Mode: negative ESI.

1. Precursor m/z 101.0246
strong (>30%): 101.0245 [precursor] 57.0345 [C3H5O- (CO2 lost)]
medium (5-30%): 83.0140 [C4H3O2- (H2O lost)] 73.0295 [C3H5O2- (CO lost)] 71.0138 [C3H3O2- (CH2O lost)] 59.0137 [C2H3O2- (C2H2O lost)] 55.0189 [C3H3O- (CH2O2 lost)]
Best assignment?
Ion formula C4H5O3-; adduct and structure open. Collision energy 27.5.

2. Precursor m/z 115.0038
strong (>30%): 71.0139 [C3H3O2- (CO2 lost)]
medium (5-30%): 115.0039 [precursor]
weak (<5%): 95.1001 59.0138
Best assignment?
Likely formula C4H4O4 ([M-H]-, ion C4H3O4-). Collision energy 27.5.
Chance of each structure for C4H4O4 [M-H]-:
Fumaric acid, O=C(O)C=CC(=O)O, p=0.48
3-hydroxy-4-oxobut-2-enoic acid, O=CC(O)=CC(=O)O, p=0.05
2-methyl-3-oxooxirane-2-carboxylic acid, CC1(C(=O)O)OC1=O, p=0.04
something else, p=0.43

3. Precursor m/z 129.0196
strong (>30%): 85.0296 [C4H5O2- (CO2 lost)]
medium (5-30%): 129.0195 [precursor] 101.0245 [C4H5O3- (CO lost)] 88.0406 67.0190 [C4H3O- (CH2O3 lost)] 57.0346 [C3H5O- (C2O3 lost)]
weak (<5%): 86.0330 83.0141 71.0139 55.0188
Annotation?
Likely formula C5H6O4 ([M-H]-, ion C5H5O4-). Collision energy 27.5.
Chance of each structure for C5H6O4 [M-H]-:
3-hydroxy-2,3-dihydrofuran-5-carboxylic acid, O=C(O)C1=CC(O)CO1, p=0.21
4-(hydroxymethyl)-3,6-dioxabicyclo[3.1.0]hexan-2-one, O=C1OC(CO)C2OC12, p=0.10
5-hydroxy-3,7-dioxabicyclo[4.1.0]heptan-2-one, O=C1OCC(O)C2OC12, p=0.05
something else, p=0.64

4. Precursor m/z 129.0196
strong (>30%): 85.0296 [C4H5O2- (CO2 lost)]
medium (5-30%): 129.0196 [precursor] 101.0244 [C4H5O3- (CO lost)] 88.0406 67.0189 [C4H3O- (CH2O3 lost)] 57.0345 [C3H5O- (C2O3 lost)]
weak (<5%): 111.0087 72.9932 71.0138 55.0188
Best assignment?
Likely formula C5H6O4 ([M-H]-, ion C5H5O4-). Collision energy 27.5.
Chance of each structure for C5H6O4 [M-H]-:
3-hydroxy-2,3-dihydrofuran-5-carboxylic acid, O=C(O)C1=CC(O)CO1, p=0.21
4-(hydroxymethyl)-3,6-dioxabicyclo[3.1.0]hexan-2-one, O=C1OC(CO)C2OC12, p=0.10
5-hydroxy-3,7-dioxabicyclo[4.1.0]heptan-2-one, O=C1OCC(O)C2OC12, p=0.05
something else, p=0.64

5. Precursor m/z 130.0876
strong (>30%): 130.0875 [precursor]
medium (5-30%): 88.0406 [C3H6NO2- (C3H6 lost)] 87.0452 [C4H7O2- (C2H5N lost)] 85.0295 [C4H5O2- (C2H7N lost)]
weak (<5%): 126.0113 90.0710 84.0817 [C5H10N- (CH2O2 lost)] 73.0293 [C3H5O2- (C3H7N lost)] 71.0138 [C3H3O2- (C3H9N lost)] 59.0136 [C2H3O2- (C4H9N lost)]
Best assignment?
Ion formula C6H12NO2-; adduct and structure open. Likely class: Carboxylic acids and derivatives. Collision energy 27.5.

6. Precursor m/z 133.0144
strong (>30%): 115.0038 [C4H3O4- (H2O lost)] 71.0138 [C3H3O2- (CH2O3 lost)]
medium (5-30%): 133.0144 [precursor] 89.0246 [C3H5O3- (CO2 lost)] 72.9931 [C2HO3- (C2H4O2 lost)]
weak (<5%): 116.0072
Identity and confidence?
Ion formula C4H5O5-; adduct and structure open. Likely class: Hydroxy acids and derivatives. Collision energy 27.5.

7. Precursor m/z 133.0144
strong (>30%): 115.0039 [C4H3O4- (H2O lost)] 71.0139 [C3H3O2- (CH2O3 lost)]
medium (5-30%): 133.0145 [precursor] 89.0245 [C3H5O3- (CO2 lost)] 72.9931 [C2HO3- (C2H4O2 lost)]
Best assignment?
Ion formula C4H5O5-; adduct and structure open. Likely class: Hydroxy acids and derivatives. Collision energy 27.5.

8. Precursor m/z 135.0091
strong (>30%): 91.0190
medium (5-30%): 135.0090 [precursor] 99.9259 65.0033 [C4HO- (C3H2O2 lost)]
weak (<5%): 92.0224 85.0296
What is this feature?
Likely formula C7H4O3 ([M-H]-, ion C7H3O3-). Collision energy 27.5.
Chance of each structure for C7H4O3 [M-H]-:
7-oxabicyclo[2.2.1]hepta-1,3,5-triene-2-carboxylic acid, O=C(O)c1cc2ccc1o2, p=0.06
7-oxabicyclo[4.1.0]hepta-1(6),2,4-triene-3-carboxylic acid, O=C(O)c1ccc2c(c1)O2, p=0.05
5-ethynylfuran-2-carboxylic acid, C#Cc1ccc(C(=O)O)o1, p=0.03
something else, p=0.86

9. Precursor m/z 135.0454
strong (>30%): 135.0454 [precursor]
medium (5-30%): 107.0503 [C7H7O- (CO lost)]
weak (<5%): 108.0218 [C6H4O2-•] 106.0425 [C7H6O-•] 99.9260 93.0347 [C6H5O- (C2H2O lost)] 91.0556 [C7H7- (CO2 lost)] 85.0296 [C4H5O2- (C4H2 lost)] 81.0221 71.0138 [C3H3O2- (C5H4 lost)]
What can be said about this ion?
Ion formula C8H7O2-; adduct and structure open. Likely class: Benzene and substituted derivatives. Collision energy 27.5.

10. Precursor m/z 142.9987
strong (>30%): 142.9988 [precursor] 124.9881 71.0139 [C3H3O2- (C2O3 lost)]
medium (5-30%): 140.9832 112.9884 [C4HO4- (CH2O lost)] 96.9932 [C4HO3- (CH2O2 lost)] 87.0089 [C3H3O3- (C2O2 lost)] 70.0218 59.0137 [C2H3O2- (C3O3 lost)] 53.0032 [C3HO- (C2H2O4 lost)]
Annotation?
Ion formula C5H3O5-; adduct and structure open. Collision energy 27.5.

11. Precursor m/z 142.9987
strong (>30%): 142.9987 [precursor] 124.9882 112.9880 [C4HO4- (CH2O lost)] 96.9931 [C4HO3- (CH2O2 lost)] 71.0139 [C3H3O2- (C2O3 lost)]
medium (5-30%): 140.9826 87.0086 [C3H3O3- (C2O2 lost)] 68.9982 [C3HO2- (C2H2O3 lost)] 59.0138 [C2H3O2- (C3O3 lost)] 53.0031 [C3HO- (C2H2O4 lost)]
Best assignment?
Level 3: related to the [M-H]- ion of Dehydroascorbic acid, O=C1OC(C(O)CO)C(=O)C1=O, with -CH2O (-30.0106 Da). So [M-H]- of C5H4O5. The link is tentative. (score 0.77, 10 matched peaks). Collision energy 27.5.

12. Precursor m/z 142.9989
strong (>30%): 142.9988 [precursor] 124.9881 112.9882 [C4HO4- (CH2O lost)] 71.0139 [C3H3O2- (C2O3 lost)]
medium (5-30%): 140.9834 96.9932 [C4HO3- (CH2O2 lost)] 87.0088 [C3H3O3- (C2O2 lost)] 68.9981 [C3HO2- (C2H2O3 lost)] 59.0138 [C2H3O2- (C3O3 lost)] 53.0032 [C3HO- (C2H2O4 lost)]
What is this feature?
Ion formula C5H3O5-; adduct and structure open. Collision energy 27.5.

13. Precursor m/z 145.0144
strong (>30%): 101.0245 [C4H5O3- (CO2 lost)] 73.0295 [C3H5O2- (C2O3 lost)] 57.0345 [C3H5O- (C2O4 lost)]
medium (5-30%): 145.0143 [precursor] 115.0041 [C4H3O4- (CH2O lost)] 83.0139 [C4H3O2- (CH2O3 lost)] 75.0695 71.0140 [C3H3O2- (C2H2O3 lost)]
What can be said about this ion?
Likely formula C5H6O5 ([M-H]-, ion C5H5O5-). Collision energy 27.5.
Chance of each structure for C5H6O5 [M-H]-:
Alpha-ketoglutaric acid, O=C(O)CCC(=O)C(=O)O, p=0.38
2-(carboxymethyl)oxirane-2-carboxylic acid, O=C(O)CC1(C(=O)O)CO1, p=0.06
5-hydroxy-2,4-dioxopentanoic acid, O=C(CO)CC(=O)C(=O)O, p=0.04
oxetane-2,3-dicarboxylic acid, O=C(O)C1COC1C(=O)O, p=0.04
something else, p=0.48

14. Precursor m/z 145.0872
strong (>30%): 145.0872 [precursor] 99.0817 [C6H11O- (CH2O2 lost)]
weak (<5%): 143.0717 127.0765 117.0346 109.0659 100.0850 97.0664 83.0503
What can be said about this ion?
Ion formula C7H13O3-; adduct and structure open. Collision energy 27.5.

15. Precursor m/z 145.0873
strong (>30%): 145.0872 [precursor] 99.0817 [C6H11O- (CH2O2 lost)]
weak (<5%): 127.0764 100.0849
Which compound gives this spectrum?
Ion formula C7H13O3-; adduct and structure open. Collision energy 27.5.

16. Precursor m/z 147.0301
strong (>30%): 115.0039 [C4H3O4- (CH4O lost)] 87.0088 [C3H3O3- (C2H4O2 lost)] 85.0295 [C4H5O2- (CH2O3 lost)] 71.0139 [C3H3O2- (C2H4O3 lost)]
medium (5-30%): 147.0301 [precursor] 129.0197 [C5H5O4- (H2O lost)] 103.0403 [C4H7O3- (CO2 lost)] 75.0088 59.0140 [C2H3O2- (C3H4O3 lost)] 57.0345 [C3H5O- (C2H2O4 lost)]
Which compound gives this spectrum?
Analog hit: Malic acid | O=C(O)CC(O)C(=O)O | [M-H]- | delta +14.0157 | +CH2. Formula C5H8O5, [M-H]-. Probably one more CH2 (methylated form or homolog); the site is not known. The formula is firmer than the structure. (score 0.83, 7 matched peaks). Collision energy 27.5.

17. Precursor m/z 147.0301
strong (>30%): 115.0039 [C4H3O4- (CH4O lost)] 87.0088 [C3H3O3- (C2H4O2 lost)] 85.0295 [C4H5O2- (CH2O3 lost)] 71.0139 [C3H3O2- (C2H4O3 lost)]
medium (5-30%): 147.0301 [precursor] 129.0197 [C5H5O4- (H2O lost)] 103.0403 [C4H7O3- (CO2 lost)] 75.0088 59.0140 [C2H3O2- (C3H4O3 lost)] 57.0345 [C3H5O- (C2H2O4 lost)]
Which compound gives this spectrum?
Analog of Malic acid (O=C(O)CC(O)C(=O)O); mass difference +14.0157, +CH2. Ion C5H7O5-, neutral C5H8O5. Suggests one more CH2 (methylated form or homolog). The link is tentative. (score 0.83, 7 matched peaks). Collision energy 27.5.

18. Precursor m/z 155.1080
strong (>30%): 155.1079 [precursor] 73.0295 [C3H5O2- (C6H10 lost)]
medium (5-30%): 140.0115 127.1130 [C8H15O- (CO lost)] 115.0766 [C6H11O2- (C3H4 lost)] 112.0532 111.0455 [C6H7O2- (C3H8 lost)] 97.0659 [C6H9O- (C3H6O lost)] 83.0138 [C4H3O2- (C5H12 lost)] 55.0188 [C3H3O- (C6H12O lost)]
What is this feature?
Ion formula C9H15O2-; adduct and structure open. Collision energy 27.5.

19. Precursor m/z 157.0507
strong (>30%): 113.0610 [C6H9O2- (CO2 lost)]
medium (5-30%): 157.0509 [precursor] 127.0039 [C5H3O4- (C2H6 lost)]
weak (<5%): 114.0644 84.9931 71.0503 59.0138
Which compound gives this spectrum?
Likely formula C7H10O4 ([M-H]-, ion C7H9O4-). Collision energy 27.5.
Chance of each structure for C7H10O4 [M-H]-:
2-ethylpent-2-enedioic acid, CCC(=CCC(=O)O)C(=O)O, p=0.08
hept-2-enedioic acid, O=C(O)C=CCCCC(=O)O, p=0.06
something else, p=0.86

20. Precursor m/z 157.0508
strong (>30%): 113.0610 [C6H9O2- (CO2 lost)]
medium (5-30%): 157.0508 [precursor] 127.0039 [C5H3O4- (C2H6 lost)]
weak (<5%): 114.0641 84.9933 59.0138
Which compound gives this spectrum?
Likely formula C7H10O4 ([M-H]-, ion C7H9O4-). Collision energy 27.5.
Chance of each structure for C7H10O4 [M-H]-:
2-ethylpent-2-enedioic acid, CCC(=CCC(=O)O)C(=O)O, p=0.08
hept-2-enedioic acid, O=C(O)C=CCCCC(=O)O, p=0.06
something else, p=0.86

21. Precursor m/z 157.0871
strong (>30%): 157.0871 [precursor]
medium (5-30%): 139.0766 [C8H11O2- (H2O lost)] 127.0041 113.0974 [C7H13O- (CO2 lost)] 111.0817 [C7H11O- (CH2O2 lost)] 97.0659 [C6H9O- (C2H4O2 lost)] 84.9931 [C3HO3- (C5H12 lost)] 69.0347 [C4H5O- (C4H8O2 lost)] 57.0345 [C3H5O- (C5H8O2 lost)]
weak (<5%): 95.0501 [C6H7O- (C2H6O2 lost)]
Which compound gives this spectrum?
Ion formula C8H13O3-; adduct and structure open. Collision energy 27.5.

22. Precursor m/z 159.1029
strong (>30%): 159.1029 [precursor]
medium (5-30%): 113.0974 [C7H13O- (CH2O2 lost)]
weak (<5%): 157.0870 141.0921 [C8H13O2- (H2O lost)] 129.0197 111.0819 87.0090 73.0296 [C3H5O2- (C5H10O lost)] 71.0138 59.0140
Identity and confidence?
Ion formula C8H15O3-; adduct and structure open. Collision energy 27.5.

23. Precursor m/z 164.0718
strong (>30%): 164.0718 [precursor] 147.0453 [C9H7O2- (NH3 lost)] 72.0091 [C2H2NO2- (C7H8 lost)]
medium (5-30%): 121.0296 [C7H5O2- (C2H5N lost)] 103.0555
weak (<5%): 148.0488 120.0538 119.0502 [C8H7O- (CH3NO lost)] 105.0193 87.0088
What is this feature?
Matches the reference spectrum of Phenylalanine. Formula C9H11NO2, ion [M-H]-, structure NC(Cc1ccccc1)C(=O)O. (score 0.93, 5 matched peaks). Collision energy 27.5.

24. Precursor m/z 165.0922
strong (>30%): 165.0922 [precursor]
medium (5-30%): 121.0661 [C8H9O- (C2H4O lost)] 121.0297 [C7H5O2- (C3H8 lost)] 108.0219 [C6H4O2-•] 106.0426 [C7H6O-•]
weak (<5%): 123.0455 [C7H7O2- (C3H6 lost)] 105.0194 95.0504 [C6H7O- (C4H6O lost)] 93.0346 [C6H5O- (C4H8O lost)] 87.0087
Identity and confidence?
Ion formula C10H13O2-; adduct and structure open. Collision energy 27.5.

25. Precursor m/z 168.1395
strong (>30%): 58.0298 [C2H4NO- (C8H14 lost)]
medium (5-30%): 168.1395 [precursor]
weak (<5%): 125.0245
What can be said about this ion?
Likely formula C10H19NO ([M-H]-, ion C10H18NO-). Collision energy 27.5.

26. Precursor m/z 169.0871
strong (>30%): 125.0974 [C8H13O- (CO2 lost)]
medium (5-30%): 83.0504 [C5H7O- (C4H6O2 lost)] 71.0503 [C4H7O- (C5H6O2 lost)] 55.0189 [C3H3O- (C6H10O2 lost)]
weak (<5%): 169.0870 [precursor] 126.1009 125.0245 [C6H5O3- (C3H8 lost)] 123.0818 [C8H11O- (CH2O2 lost)] 69.0346
What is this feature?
Formula only (level 4): ion C9H13O3-; adduct uncertain. Collision energy 27.5.

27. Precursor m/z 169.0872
strong (>30%): 125.0974 [C8H13O- (CO2 lost)] 125.0246 [C6H5O3- (C3H8 lost)] 71.0503 [C4H7O- (C5H6O2 lost)]
medium (5-30%): 169.0871 [precursor] 123.0818 [C8H11O- (CH2O2 lost)] 83.0503 [C5H7O- (C4H6O2 lost)] 69.0346 [C4H5O- (C5H8O2 lost)] 55.0189 [C3H3O- (C6H10O2 lost)]
weak (<5%): 97.0298 81.0347
Which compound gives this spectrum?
Ion formula C9H13O3-; adduct and structure open. Collision energy 27.5.

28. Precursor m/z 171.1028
strong (>30%): 171.1028 [precursor]
medium (5-30%): 127.1129 [C8H15O- (CO2 lost)] 111.0817 [C7H11O- (C2H4O2 lost)]
weak (<5%): 153.0921 [C9H13O2- (H2O lost)] 127.0766 [C7H11O2- (C2H4O lost)] 125.0972 [C8H13O- (CH2O2 lost)] 83.0505 [C5H7O- (C4H8O2 lost)] 71.0503 [C4H7O- (C5H8O2 lost)] 69.0346 [C4H5O- (C5H10O2 lost)] 57.0345 [C3H5O- (C6H10O2 lost)]
What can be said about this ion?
Ion formula C9H15O3-; adduct and structure open. Collision energy 27.5.

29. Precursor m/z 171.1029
strong (>30%): 59.0139 [C2H3O2- (C7H12O lost)]
medium (5-30%): 171.1029 [precursor]
weak (<5%): 153.0921 127.1131 127.0765
Identity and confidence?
Ion formula C9H15O3-; adduct and structure open. Collision energy 27.5.

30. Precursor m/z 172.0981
strong (>30%): 130.0875 [C6H12NO2- (C2H2O lost)]
medium (5-30%): 172.0979 [precursor] 128.1083 [C7H14NO- (CO2 lost)] 93.0347 [C6H5O- (C2H9NO2 lost)]
weak (<5%): 144.0457 67.0189
Which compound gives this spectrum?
Likely formula C8H15NO3 ([M-H]-, ion C8H14NO3-). Likely class: Carboxylic acids and derivatives. Collision energy 27.5.
Chance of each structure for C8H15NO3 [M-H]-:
N-acetyl-l-leucine, CC(=O)NC(CC(C)C)C(=O)O, p=0.06
N-acetyl-d-norleucine, CCCCC(NC(C)=O)C(=O)O, p=0.06
N-Acetyl-allo-isoleucine, CCC(C)C(NC(C)=O)C(=O)O, p=0.05
something else, p=0.83

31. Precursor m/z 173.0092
strong (>30%): 142.9987 [C5H3O5- (CH2O lost)] 124.9881 111.0089 [C5H3O3- (CH2O3 lost)] 99.0088 [C4H3O3- (C2H2O3 lost)] 71.0139 [C3H3O2- (C3H2O4 lost)]
medium (5-30%): 173.0091 [precursor] 93.0347 85.0296 [C4H5O2- (C2O4 lost)] 83.0139 [C4H3O2- (C2H2O4 lost)] 67.0189 [C4H3O- (C2H2O5 lost)]
Best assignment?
Tentative: Dehydroascorbic acid (C6H6O6, [M-H]-), O=C1OC(C(O)CO)C(=O)C1=O, or a close isomer. Class: Organoheterocyclic compounds / Lactones. Collision energy 27.5.

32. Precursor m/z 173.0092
strong (>30%): 142.9987 [C5H3O5- (CH2O lost)] 124.9882 99.0089 [C4H3O3- (C2H2O3 lost)] 93.0346 71.0139 [C3H3O2- (C3H2O4 lost)]
medium (5-30%): 173.0094 [precursor] 112.9882 [C4HO4- (C2H4O2 lost)] 111.0089 [C5H3O3- (CH2O3 lost)] 85.0295 [C4H5O2- (C2O4 lost)] 55.0188 [C3H3O- (C3H2O5 lost)]
Annotation?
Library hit: Dehydroascorbic acid; C6H6O6; [M-H]-; O=C1OC(C(O)CO)C(=O)C1=O. (Organoheterocyclic compounds > Lactones). Collision energy 27.5.

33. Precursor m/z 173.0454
strong (>30%): 173.0456 [precursor] 93.0347 [C6H5O- (CH4O4 lost)]
medium (5-30%): 129.0923 111.0816 111.0453 [C6H7O2- (CH2O3 lost)] 71.0138 [C3H3O2- (C4H6O3 lost)] 67.0190
weak (<5%): 111.0088 69.0345 [C4H5O- (C3H4O4 lost)] 59.0138 [C2H3O2- (C5H6O3 lost)]
Which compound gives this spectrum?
Level 3: C7H10O5 | [M-H]- | shikimic acid or isomer | C(=O)(O)C1=CC(O)C(O)C(O)C1. Belongs to Organic oxygen compounds > Organooxygen compounds. Collision energy 27.5.

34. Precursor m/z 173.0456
strong (>30%): 173.0456 [precursor] 93.0347 [C6H5O- (CH4O4 lost)]
medium (5-30%): 111.0453 [C6H7O2- (CH2O3 lost)] 71.0139 [C3H3O2- (C4H6O3 lost)] 67.0190 59.0138 [C2H3O2- (C5H6O3 lost)]
weak (<5%): 109.0298 81.0347 [C5H5O- (C2H4O4 lost)] 69.0347 [C4H5O- (C3H4O4 lost)] 57.0345 [C3H5O- (C4H4O4 lost)]
Annotation?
[M-H]- of C7H10O5. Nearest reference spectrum shikimic acid, O=C(O)C1=CC(O)C(O)C(O)C1; the fit is partial, so an isomer is as likely. Belongs to Organooxygen compounds. Collision energy 27.5.

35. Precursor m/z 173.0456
strong (>30%): 173.0456 [precursor] 142.9988 [C5H3O5- (C2H6 lost)] 111.0453 [C6H7O2- (CH2O3 lost)] 111.0089 [C5H3O3- (C2H6O2 lost)] 93.0347 [C6H5O- (CH4O4 lost)] 85.0659 [C5H9O- (C2O4 lost)] 71.0139 [C3H3O2- (C4H6O3 lost)] 67.0190 [C4H3O- (C3H6O4 lost)]
medium (5-30%): 155.0351 [C7H7O4- (H2O lost)] 85.0296 [C4H5O2- (C3H4O3 lost)]
Which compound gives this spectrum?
Ion formula C7H9O5-; adduct and structure open. Collision energy 27.5.

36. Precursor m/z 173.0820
strong (>30%): 173.0820 [precursor] 111.0817 [C7H11O- (CH2O3 lost)]
medium (5-30%): 129.0923 [C7H13O2- (CO2 lost)] 93.0346 83.0503 [C5H7O- (C3H6O3 lost)] 57.0345 [C3H5O- (C5H8O3 lost)]
weak (<5%): 109.0659 [C7H9O- (CH2O2 + H2O lost)] 67.0189
What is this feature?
[M-H]- of Suberic acid (C8H14O4); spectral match. O=C(O)CCCCCCC(=O)O. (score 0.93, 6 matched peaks). Collision energy 27.5.

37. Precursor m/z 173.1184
strong (>30%): 173.1184 [precursor] 127.1130 [C8H15O- (CH2O2 lost)]
medium (5-30%): 93.0347 [C6H5O- (C3H12O2 lost)]
weak (<5%): 155.1079 125.0975 67.0189
What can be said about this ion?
Ion formula C9H17O3-; adduct and structure open. Collision energy 27.5.

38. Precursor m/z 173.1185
strong (>30%): 173.1184 [precursor]
medium (5-30%): 127.1131 [C8H15O- (CH2O2 lost)]
weak (<5%): 171.1026 155.1083 [C9H15O2- (H2O lost)] 93.0347 [C6H5O- (C3H12O2 lost)] 67.0188 [C4H3O- (C5H14O2 lost)]
What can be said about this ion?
Ion formula C9H17O3-; adduct and structure open. Collision energy 27.5.

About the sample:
Organism listed for the study: Ilex latifolia
Instrument: Q Exactive
Title: Reference metabolome of Ilex latifolia, several tissues, redundant spectra removed
